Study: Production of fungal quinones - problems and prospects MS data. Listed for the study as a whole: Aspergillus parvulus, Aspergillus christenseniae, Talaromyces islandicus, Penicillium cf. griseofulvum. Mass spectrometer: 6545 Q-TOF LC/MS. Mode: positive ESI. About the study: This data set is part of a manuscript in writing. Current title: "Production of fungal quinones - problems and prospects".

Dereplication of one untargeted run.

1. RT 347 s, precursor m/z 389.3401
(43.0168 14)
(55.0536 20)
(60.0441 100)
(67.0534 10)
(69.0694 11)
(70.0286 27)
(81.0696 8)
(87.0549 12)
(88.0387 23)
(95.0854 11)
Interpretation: C21H45N2O4+; most likely C21H44N2O4 as [M+H]+. No structure assigned.
Annotated peaks: 95.0854 = C7H11+ | 88.0387 = C3H6NO2+ | 87.0549 = C3H7N2O+ | 81.0696 = C6H9+ | 70.0286 = C3H4NO+ | 69.0694 = C5H9+ | 67.0534 = C5H7+ | 60.0441 = C2H6NO+ | 55.0536 = C4H7+ | 43.0168 = C2H3O+

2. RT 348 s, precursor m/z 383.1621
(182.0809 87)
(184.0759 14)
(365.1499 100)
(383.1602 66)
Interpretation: C21H23N2O5+; most likely C21H22N2O5 as [M+H]+. No structure assigned.
Annotated peaks: 383.1602 = precursor | 365.1499 = C21H21N2O4+ | 184.0759 = C12H10NO+ | 182.0809 = C9H12NO3+
Chance of each structure for C21H22N2O5 [M+H]+: 3-hydroxysperadine A, CC(O)=C1C(=O)C2C3C(Cc4cccc5c4C3(O)C(=O)N5C)C(C)(C)N2C1=O 0.50 | other 0.50

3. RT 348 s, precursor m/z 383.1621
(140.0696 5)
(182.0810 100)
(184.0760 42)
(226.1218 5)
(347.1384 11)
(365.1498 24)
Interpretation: Formula C21H22N2O5 ([M+H]+), rings plus double bonds: 12. No structure assigned.
Annotated peaks: 365.1498 = C21H21N2O4+ | 347.1384 = C21H19N2O3+ | 226.1218 = C15H16NO+ | 184.0760 = C12H10NO+ | 182.0810 = C9H12NO3+ | 140.0696 = C7H10NO2+

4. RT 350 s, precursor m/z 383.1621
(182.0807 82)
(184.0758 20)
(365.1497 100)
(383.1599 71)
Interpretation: C21H23N2O5+; most likely C21H22N2O5 as [M+H]+. No structure assigned.
Annotated peaks: 383.1599 = precursor | 365.1497 = C21H21N2O4+ | 184.0758 = C12H10NO+ | 182.0807 = C9H12NO3+
Chance of each structure for C21H22N2O5 [M+H]+: 3-hydroxysperadine A, CC(O)=C1C(=O)C2C3C(Cc4cccc5c4C3(O)C(=O)N5C)C(C)(C)N2C1=O 0.50 | other 0.50

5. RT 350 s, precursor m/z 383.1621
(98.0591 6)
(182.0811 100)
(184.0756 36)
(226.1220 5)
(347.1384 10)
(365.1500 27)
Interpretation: Formula only (level 4): C21H22N2O5, [M+H]+.
Annotated peaks: 365.1500 = C21H21N2O4+ | 347.1384 = C21H19N2O3+ | 226.1220 = C15H16NO+ | 184.0756 = C12H10NO+ | 182.0811 = C9H12NO3+ | 98.0591 = C5H8NO+

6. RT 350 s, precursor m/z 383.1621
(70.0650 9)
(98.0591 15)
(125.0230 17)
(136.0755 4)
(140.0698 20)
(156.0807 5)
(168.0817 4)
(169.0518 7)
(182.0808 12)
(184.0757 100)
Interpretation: Unassigned.

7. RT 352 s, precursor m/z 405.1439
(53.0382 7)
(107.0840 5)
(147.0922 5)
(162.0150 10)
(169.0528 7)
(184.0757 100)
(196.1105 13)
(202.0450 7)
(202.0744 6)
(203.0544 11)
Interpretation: Unknown.

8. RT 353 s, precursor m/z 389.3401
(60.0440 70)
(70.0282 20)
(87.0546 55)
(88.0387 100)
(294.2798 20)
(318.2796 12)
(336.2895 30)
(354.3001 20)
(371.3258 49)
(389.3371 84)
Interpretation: C21H45N2O4+; most likely C21H44N2O4 as [M+H]+. No structure assigned.
Annotated peaks: 389.3371 = precursor | 371.3258 = C21H43N2O3+ | 354.3001 = C21H40NO3+ | 336.2895 = C21H38NO2+ | 318.2796 = C21H36NO+ | 294.2798 = C19H36NO+ | 88.0387 = C3H6NO2+ | 87.0546 = C3H7N2O+ | 70.0282 = C3H4NO+ | 60.0440 = C2H6NO+

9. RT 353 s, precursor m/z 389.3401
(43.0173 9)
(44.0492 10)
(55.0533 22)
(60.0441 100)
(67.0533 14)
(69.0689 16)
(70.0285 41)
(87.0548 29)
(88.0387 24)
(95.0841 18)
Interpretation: C21H45N2O4+; most likely C21H44N2O4 as [M+H]+. No structure assigned.
Annotated peaks: 88.0387 = C3H6NO2+ | 87.0548 = C3H7N2O+ | 70.0285 = C3H4NO+ | 69.0689 = C5H9+ | 67.0533 = C5H7+ | 60.0441 = C2H6NO+ | 55.0533 = C4H7+ | 44.0492 = C2H6N+ | 43.0173 = C2H3O+

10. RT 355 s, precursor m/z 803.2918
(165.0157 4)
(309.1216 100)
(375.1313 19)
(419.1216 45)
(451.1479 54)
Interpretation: Not annotated.

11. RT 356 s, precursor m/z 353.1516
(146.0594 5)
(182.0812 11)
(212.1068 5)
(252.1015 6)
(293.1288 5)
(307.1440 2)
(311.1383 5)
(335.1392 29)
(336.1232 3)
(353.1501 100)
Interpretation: C20H21N2O4+; most likely C20H20N2O4 as [M+H]+. No structure assigned.
Annotated peaks: 353.1501 = precursor | 336.1232 = C20H18NO4+ | 335.1392 = C20H19N2O3+ | 311.1383 = C18H19N2O3+ | 307.1440 = C19H19N2O2+ | 293.1288 = C18H17N2O2+ | 252.1015 = C16H14NO2+ | 212.1068 = C14H14NO+ | 182.0812 = C9H12NO3+ | 146.0594 = C9H8NO+
Chance of each structure for C20H20N2O4 [M+H]+: CC(=O)C1=C(O)C2C3C4C(=O)Nc5cccc(c54)CC3C(C)(C)N2C1=O (in silico) 0.12 | other 0.88

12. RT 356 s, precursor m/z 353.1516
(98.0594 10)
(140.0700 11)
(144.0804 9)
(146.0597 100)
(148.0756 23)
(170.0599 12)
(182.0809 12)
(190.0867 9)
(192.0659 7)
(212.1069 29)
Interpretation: C20H21N2O4+; most likely C20H20N2O4 as [M+H]+. No structure assigned.
Annotated peaks: 212.1069 = C14H14NO+ | 192.0659 = C10H10NO3+ | 190.0867 = C11H12NO2+ | 182.0809 = C9H12NO3+ | 170.0599 = C11H8NO+ | 148.0756 = C9H10NO+ | 146.0597 = C9H8NO+ | 144.0804 = C10H10N+ | 140.0700 = C7H10NO2+ | 98.0594 = C5H8NO+

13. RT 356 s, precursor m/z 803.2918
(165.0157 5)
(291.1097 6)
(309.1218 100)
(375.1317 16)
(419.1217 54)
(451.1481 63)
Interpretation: No annotation.

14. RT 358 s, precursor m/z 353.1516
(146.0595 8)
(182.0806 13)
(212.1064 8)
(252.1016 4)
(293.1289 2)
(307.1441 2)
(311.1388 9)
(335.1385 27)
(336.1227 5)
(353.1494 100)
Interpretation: C20H21N2O4+; most likely C20H20N2O4 as [M+H]+. No structure assigned.
Annotated peaks: 353.1494 = precursor | 336.1227 = C20H18NO4+ | 335.1385 = C20H19N2O3+ | 311.1388 = C18H19N2O3+ | 307.1441 = C19H19N2O2+ | 293.1289 = C18H17N2O2+ | 252.1016 = C16H14NO2+ | 212.1064 = C14H14NO+ | 182.0806 = C9H12NO3+ | 146.0595 = C9H8NO+
Chance of each structure for C20H20N2O4 [M+H]+: CC(=O)C1=C(O)C2C3C4C(=O)Nc5cccc(c54)CC3C(C)(C)N2C1=O (in silico) 0.13 | other 0.87

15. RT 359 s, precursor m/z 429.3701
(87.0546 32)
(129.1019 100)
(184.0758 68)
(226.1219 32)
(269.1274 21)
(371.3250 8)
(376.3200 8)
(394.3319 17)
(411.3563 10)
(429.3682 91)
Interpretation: Level 4: C24H48N2O4 | [M+H]+.
Annotated peaks: 429.3682 = precursor | 411.3563 = C24H47N2O3+ | 394.3319 = C24H44NO3+ | 376.3200 = C24H42NO2+ | 371.3250 = C21H43N2O3+ | 129.1019 = C6H13N2O+ | 87.0546 = C3H7N2O+

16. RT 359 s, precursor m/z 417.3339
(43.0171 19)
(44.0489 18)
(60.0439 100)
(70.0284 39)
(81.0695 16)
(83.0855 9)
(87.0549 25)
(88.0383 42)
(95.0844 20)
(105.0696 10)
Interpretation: C22H45N2O5+; most likely C22H44N2O5 as [M+H]+. No structure assigned.
Annotated peaks: 105.0696 = C8H9+ | 95.0844 = C7H11+ | 88.0383 = C3H6NO2+ | 87.0549 = C3H7N2O+ | 83.0855 = C6H11+ | 81.0695 = C6H9+ | 70.0284 = C3H4NO+ | 60.0439 = C2H6NO+ | 44.0489 = C2H6N+ | 43.0171 = C2H3O+
Chance of each structure for C22H44N2O5 [M+H]+: CCCCCCCCCCCCCCCC(O)C(CO)NC(=O)C(N)CC(=O)O (in silico) 0.12 | other 0.88

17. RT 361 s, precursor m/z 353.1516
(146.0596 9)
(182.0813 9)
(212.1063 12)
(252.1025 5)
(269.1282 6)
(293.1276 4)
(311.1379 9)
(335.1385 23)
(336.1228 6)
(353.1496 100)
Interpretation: C20H21N2O4+; most likely C20H20N2O4 as [M+H]+. No structure assigned.
Annotated peaks: 353.1496 = precursor | 336.1228 = C20H18NO4+ | 335.1385 = C20H19N2O3+ | 311.1379 = C18H19N2O3+ | 293.1276 = C18H17N2O2+ | 269.1282 = C16H17N2O2+ | 252.1025 = C16H14NO2+ | 212.1063 = C14H14NO+ | 182.0813 = C9H12NO3+ | 146.0596 = C9H8NO+
Chance of each structure for C20H20N2O4 [M+H]+: CC(=O)C1=C(O)C2C3C4C(=O)Nc5cccc(c54)CC3C(C)(C)N2C1=O (in silico) 0.12 | other 0.88

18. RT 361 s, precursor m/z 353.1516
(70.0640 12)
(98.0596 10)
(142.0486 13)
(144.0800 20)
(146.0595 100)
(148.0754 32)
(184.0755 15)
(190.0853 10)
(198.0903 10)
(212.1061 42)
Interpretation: C20H21N2O4+; most likely C20H20N2O4 as [M+H]+. No structure assigned.
Annotated peaks: 212.1061 = C14H14NO+ | 198.0903 = C13H12NO+ | 190.0853 = C11H12NO2+ | 184.0755 = C12H10NO+ | 148.0754 = C9H10NO+ | 146.0595 = C9H8NO+ | 144.0800 = C10H10N+ | 142.0486 = C6H8NO3+ | 98.0596 = C5H8NO+ | 70.0640 = C4H8N+

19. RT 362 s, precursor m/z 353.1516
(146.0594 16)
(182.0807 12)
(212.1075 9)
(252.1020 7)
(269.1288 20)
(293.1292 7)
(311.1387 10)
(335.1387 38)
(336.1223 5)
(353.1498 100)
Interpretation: C20H21N2O4+; most likely C20H20N2O4 as [M+H]+. No structure assigned.
Annotated peaks: 353.1498 = precursor | 336.1223 = C20H18NO4+ | 335.1387 = C20H19N2O3+ | 311.1387 = C18H19N2O3+ | 293.1292 = C18H17N2O2+ | 269.1288 = C16H17N2O2+ | 252.1020 = C16H14NO2+ | 212.1075 = C14H14NO+ | 182.0807 = C9H12NO3+ | 146.0594 = C9H8NO+
Chance of each structure for C20H20N2O4 [M+H]+: CC(=O)C1=C(O)C2C3C4C(=O)Nc5cccc(c54)CC3C(C)(C)N2C1=O (in silico) 0.12 | other 0.88

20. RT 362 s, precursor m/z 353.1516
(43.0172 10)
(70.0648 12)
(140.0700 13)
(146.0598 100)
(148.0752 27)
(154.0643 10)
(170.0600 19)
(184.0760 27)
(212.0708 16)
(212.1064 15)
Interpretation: C20H21N2O4+; most likely C20H20N2O4 as [M+H]+. No structure assigned.
Annotated peaks: 212.1064 = C14H14NO+ | 212.0708 = C13H10NO2+ | 184.0760 = C12H10NO+ | 170.0600 = C11H8NO+ | 154.0643 = C11H8N+ | 148.0752 = C9H10NO+ | 146.0598 = C9H8NO+ | 140.0700 = C7H10NO2+ | 70.0648 = C4H8N+ | 43.0172 = C2H3O+

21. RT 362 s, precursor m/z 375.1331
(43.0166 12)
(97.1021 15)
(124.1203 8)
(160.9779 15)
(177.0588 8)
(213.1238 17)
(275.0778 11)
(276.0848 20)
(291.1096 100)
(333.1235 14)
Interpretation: C20H20N2NaO4+; most likely C20H20N2O4 as [M+Na]+. No structure assigned. This ion alone may not settle the call.
Annotated peaks: 333.1235 = C20H17N2O3+ | 291.1096 = C16H16N2NaO2+ | 276.0848 = C15H13N2NaO2+• | 275.0778 = C15H12N2NaO2+

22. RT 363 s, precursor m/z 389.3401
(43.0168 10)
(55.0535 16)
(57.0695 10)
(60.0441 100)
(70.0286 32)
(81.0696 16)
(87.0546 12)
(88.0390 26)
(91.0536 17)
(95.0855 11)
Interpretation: C21H45N2O4+; most likely C21H44N2O4 as [M+H]+. No structure assigned.
Annotated peaks: 95.0855 = C7H11+ | 91.0536 = C7H7+ | 88.0390 = C3H6NO2+ | 87.0546 = C3H7N2O+ | 81.0696 = C6H9+ | 70.0286 = C3H4NO+ | 60.0441 = C2H6NO+ | 57.0695 = C4H9+ | 55.0535 = C4H7+ | 43.0168 = C2H3O+

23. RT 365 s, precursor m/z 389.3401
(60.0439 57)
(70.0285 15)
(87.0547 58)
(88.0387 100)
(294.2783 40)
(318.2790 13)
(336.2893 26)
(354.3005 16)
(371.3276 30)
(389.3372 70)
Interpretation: The ion is C21H45N2O4+.
Annotated peaks: 389.3372 = precursor | 371.3276 = C21H43N2O3+ | 354.3005 = C21H40NO3+ | 336.2893 = C21H38NO2+ | 318.2790 = C21H36NO+ | 294.2783 = C19H36NO+ | 88.0387 = C3H6NO2+ | 87.0547 = C3H7N2O+ | 70.0285 = C3H4NO+ | 60.0439 = C2H6NO+

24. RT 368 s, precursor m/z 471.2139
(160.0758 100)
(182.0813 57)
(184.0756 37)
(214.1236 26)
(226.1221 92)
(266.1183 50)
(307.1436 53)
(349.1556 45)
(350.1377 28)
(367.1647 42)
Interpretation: Unassigned.

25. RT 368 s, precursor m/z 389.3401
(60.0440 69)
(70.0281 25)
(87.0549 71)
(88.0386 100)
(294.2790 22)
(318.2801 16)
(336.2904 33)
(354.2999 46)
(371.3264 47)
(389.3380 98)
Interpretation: C21H45N2O4+; most likely C21H44N2O4 as [M+H]+. No structure assigned.
Annotated peaks: 389.3380 = precursor | 371.3264 = C21H43N2O3+ | 354.2999 = C21H40NO3+ | 336.2904 = C21H38NO2+ | 318.2801 = C21H36NO+ | 294.2790 = C19H36NO+ | 88.0386 = C3H6NO2+ | 87.0549 = C3H7N2O+ | 70.0281 = C3H4NO+ | 60.0440 = C2H6NO+

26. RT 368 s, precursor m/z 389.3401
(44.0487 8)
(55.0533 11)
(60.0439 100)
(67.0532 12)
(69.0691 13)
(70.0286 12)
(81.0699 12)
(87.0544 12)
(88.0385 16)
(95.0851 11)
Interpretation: C21H45N2O4+; most likely C21H44N2O4 as [M+H]+. No structure assigned.
Annotated peaks: 95.0851 = C7H11+ | 88.0385 = C3H6NO2+ | 87.0544 = C3H7N2O+ | 81.0699 = C6H9+ | 70.0286 = C3H4NO+ | 69.0691 = C5H9+ | 67.0532 = C5H7+ | 60.0439 = C2H6NO+ | 55.0533 = C4H7+ | 44.0487 = C2H6N+

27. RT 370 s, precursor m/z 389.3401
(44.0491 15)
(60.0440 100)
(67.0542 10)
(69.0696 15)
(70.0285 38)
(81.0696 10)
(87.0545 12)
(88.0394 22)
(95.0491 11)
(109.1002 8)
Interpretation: C21H45N2O4+; most likely C21H44N2O4 as [M+H]+. No structure assigned.
Annotated peaks: 109.1002 = C8H13+ | 95.0491 = C6H7O+ | 88.0394 = C3H6NO2+ | 87.0545 = C3H7N2O+ | 81.0696 = C6H9+ | 70.0285 = C3H4NO+ | 69.0696 = C5H9+ | 67.0542 = C5H7+ | 60.0440 = C2H6NO+ | 44.0491 = C2H6N+

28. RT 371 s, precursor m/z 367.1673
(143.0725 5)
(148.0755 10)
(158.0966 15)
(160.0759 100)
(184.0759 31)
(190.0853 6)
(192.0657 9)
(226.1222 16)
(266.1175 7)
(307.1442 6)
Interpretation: Level 4: C21H23N2O4+. Co-elutes with 24, which gives this ion as a fragment: possibly formed in the source.
Annotated peaks: 307.1442 = C19H19N2O2+ | 266.1175 = C17H16NO2+ | 226.1222 = C15H16NO+ | 192.0657 = C10H10NO3+ | 190.0853 = C11H12NO2+ | 184.0759 = C12H10NO+ | 160.0759 = C10H10NO+ | 158.0966 = C11H12N+ | 148.0755 = C9H10NO+

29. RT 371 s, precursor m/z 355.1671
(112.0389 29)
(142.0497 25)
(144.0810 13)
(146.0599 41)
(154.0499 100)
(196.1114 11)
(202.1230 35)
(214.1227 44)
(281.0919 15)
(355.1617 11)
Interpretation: C20H23N2O4+; most likely C20H22N2O4 as [M+H]+. No structure assigned.
Annotated peaks: 355.1617 = precursor | 281.0919 = C16H13N2O3+ | 214.1227 = C14H16NO+ | 202.1230 = C13H16NO+ | 196.1114 = C14H14N+ | 154.0499 = C7H8NO3+ | 146.0599 = C9H8NO+ | 144.0810 = C10H10N+ | 142.0497 = C6H8NO3+ | 112.0389 = C5H6NO2+

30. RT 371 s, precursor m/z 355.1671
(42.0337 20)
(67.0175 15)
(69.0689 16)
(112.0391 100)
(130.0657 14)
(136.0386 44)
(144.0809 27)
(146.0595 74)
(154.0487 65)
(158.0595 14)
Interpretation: C20H23N2O4+; most likely C20H22N2O4 as [M+H]+. No structure assigned.
Annotated peaks: 158.0595 = C10H8NO+ | 154.0487 = C7H8NO3+ | 146.0595 = C9H8NO+ | 144.0809 = C10H10N+ | 136.0386 = C7H6NO2+ | 130.0657 = C9H8N+ | 112.0391 = C5H6NO2+ | 69.0689 = C5H9+ | 67.0175 = C4H3O+ | 42.0337 = C2H4N+

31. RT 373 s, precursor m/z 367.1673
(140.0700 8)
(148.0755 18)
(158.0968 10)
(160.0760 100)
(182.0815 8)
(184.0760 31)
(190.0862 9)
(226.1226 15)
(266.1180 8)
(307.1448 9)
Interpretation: Best formula C21H22N2O4 as [M+H]+; not identified further.
Annotated peaks: 307.1448 = C19H19N2O2+ | 266.1180 = C17H16NO2+ | 226.1226 = C15H16NO+ | 190.0862 = C11H12NO2+ | 184.0760 = C12H10NO+ | 182.0815 = C9H12NO3+ | 160.0760 = C10H10NO+ | 158.0968 = C11H12N+ | 148.0755 = C9H10NO+ | 140.0700 = C7H10NO2+

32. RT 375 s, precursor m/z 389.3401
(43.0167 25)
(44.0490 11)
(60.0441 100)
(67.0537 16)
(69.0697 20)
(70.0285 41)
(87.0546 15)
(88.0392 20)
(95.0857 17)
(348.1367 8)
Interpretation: C21H45N2O4+; most likely C21H44N2O4 as [M+H]+. No structure assigned.
Annotated peaks: 95.0857 = C7H11+ | 88.0392 = C3H6NO2+ | 87.0546 = C3H7N2O+ | 70.0285 = C3H4NO+ | 69.0697 = C5H9+ | 67.0537 = C5H7+ | 60.0441 = C2H6NO+ | 44.0490 = C2H6N+ | 43.0167 = C2H3O+

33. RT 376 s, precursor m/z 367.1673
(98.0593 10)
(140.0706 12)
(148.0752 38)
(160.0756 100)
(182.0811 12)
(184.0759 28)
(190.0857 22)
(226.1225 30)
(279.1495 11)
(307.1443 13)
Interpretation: C21H23N2O4+; most likely C21H22N2O4 as [M+H]+. No structure assigned.
Annotated peaks: 307.1443 = C19H19N2O2+ | 279.1495 = C18H19N2O+ | 226.1225 = C15H16NO+ | 190.0857 = C11H12NO2+ | 184.0759 = C12H10NO+ | 182.0811 = C9H12NO3+ | 160.0756 = C10H10NO+ | 148.0752 = C9H10NO+ | 140.0706 = C7H10NO2+ | 98.0593 = C5H8NO+
Chance of each structure for C21H22N2O4 [M+H]+: Speradine a, CC(=O)C1=C(O)C2C3C4C(=O)N(C)c5cccc(c54)CC3C(C)(C)N2C1=O 0.42 | other 0.58

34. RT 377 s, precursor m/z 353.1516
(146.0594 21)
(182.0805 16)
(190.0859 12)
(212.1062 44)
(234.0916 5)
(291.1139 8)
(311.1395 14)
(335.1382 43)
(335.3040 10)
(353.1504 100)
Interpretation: C20H21N2O4+; most likely C20H20N2O4 as [M+H]+. No structure assigned.
Annotated peaks: 353.1504 = precursor | 335.1382 = C20H19N2O3+ | 311.1395 = C18H19N2O3+ | 234.0916 = C16H12NO+ | 212.1062 = C14H14NO+ | 190.0859 = C11H12NO2+ | 182.0805 = C9H12NO3+ | 146.0594 = C9H8NO+
Chance of each structure for C20H20N2O4 [M+H]+: CC(=O)C1=C(O)C2C3C4C(=O)Nc5cccc(c54)CC3C(C)(C)N2C1=O (in silico) 0.13 | other 0.87

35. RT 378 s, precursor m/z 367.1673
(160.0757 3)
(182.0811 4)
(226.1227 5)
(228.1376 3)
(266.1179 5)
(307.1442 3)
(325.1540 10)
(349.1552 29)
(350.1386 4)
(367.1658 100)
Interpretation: C21H23N2O4+; most likely C21H22N2O4 as [M+H]+. No structure assigned. Likely class: Isoindoles and derivatives.
Annotated peaks: 367.1658 = precursor | 350.1386 = C21H20NO4+ | 349.1552 = C21H21N2O3+ | 325.1540 = C19H21N2O3+ | 307.1442 = C19H19N2O2+ | 266.1179 = C17H16NO2+ | 228.1376 = C15H18NO+ | 226.1227 = C15H16NO+ | 182.0811 = C9H12NO3+ | 160.0757 = C10H10NO+
Chance of each structure for C21H22N2O4 [M+H]+: Speradine a, CC(=O)C1=C(O)C2C3C4C(=O)N(C)c5cccc(c54)CC3C(C)(C)N2C1=O 0.40 | other 0.60

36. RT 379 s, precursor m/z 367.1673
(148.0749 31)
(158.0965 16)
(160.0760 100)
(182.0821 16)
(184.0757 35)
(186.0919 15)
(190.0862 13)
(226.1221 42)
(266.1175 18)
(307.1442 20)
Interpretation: Level 4: C21H22N2O4 | [M+H]+.
Annotated peaks: 307.1442 = C19H19N2O2+ | 266.1175 = C17H16NO2+ | 226.1221 = C15H16NO+ | 190.0862 = C11H12NO2+ | 186.0919 = C12H12NO+ | 184.0757 = C12H10NO+ | 160.0760 = C10H10NO+ | 158.0965 = C11H12N+ | 148.0749 = C9H10NO+

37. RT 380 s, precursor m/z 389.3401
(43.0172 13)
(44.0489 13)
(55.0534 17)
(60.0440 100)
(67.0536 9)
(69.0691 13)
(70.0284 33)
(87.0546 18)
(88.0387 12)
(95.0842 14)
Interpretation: C21H45N2O4+; most likely C21H44N2O4 as [M+H]+. No structure assigned.
Annotated peaks: 88.0387 = C3H6NO2+ | 87.0546 = C3H7N2O+ | 70.0284 = C3H4NO+ | 69.0691 = C5H9+ | 67.0536 = C5H7+ | 60.0440 = C2H6NO+ | 55.0534 = C4H7+ | 44.0489 = C2H6N+ | 43.0172 = C2H3O+

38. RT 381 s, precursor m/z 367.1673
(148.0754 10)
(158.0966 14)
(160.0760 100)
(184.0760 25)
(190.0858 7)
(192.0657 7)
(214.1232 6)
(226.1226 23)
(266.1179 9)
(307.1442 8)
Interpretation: C21H23N2O4+; most likely C21H22N2O4 as [M+H]+. No structure assigned.
Annotated peaks: 307.1442 = C19H19N2O2+ | 266.1179 = C17H16NO2+ | 226.1226 = C15H16NO+ | 214.1232 = C14H16NO+ | 192.0657 = C10H10NO3+ | 190.0858 = C11H12NO2+ | 184.0760 = C12H10NO+ | 160.0760 = C10H10NO+ | 158.0966 = C11H12N+ | 148.0754 = C9H10NO+
Chance of each structure for C21H22N2O4 [M+H]+: Speradine a, CC(=O)C1=C(O)C2C3C4C(=O)N(C)c5cccc(c54)CC3C(C)(C)N2C1=O 0.42 | other 0.58
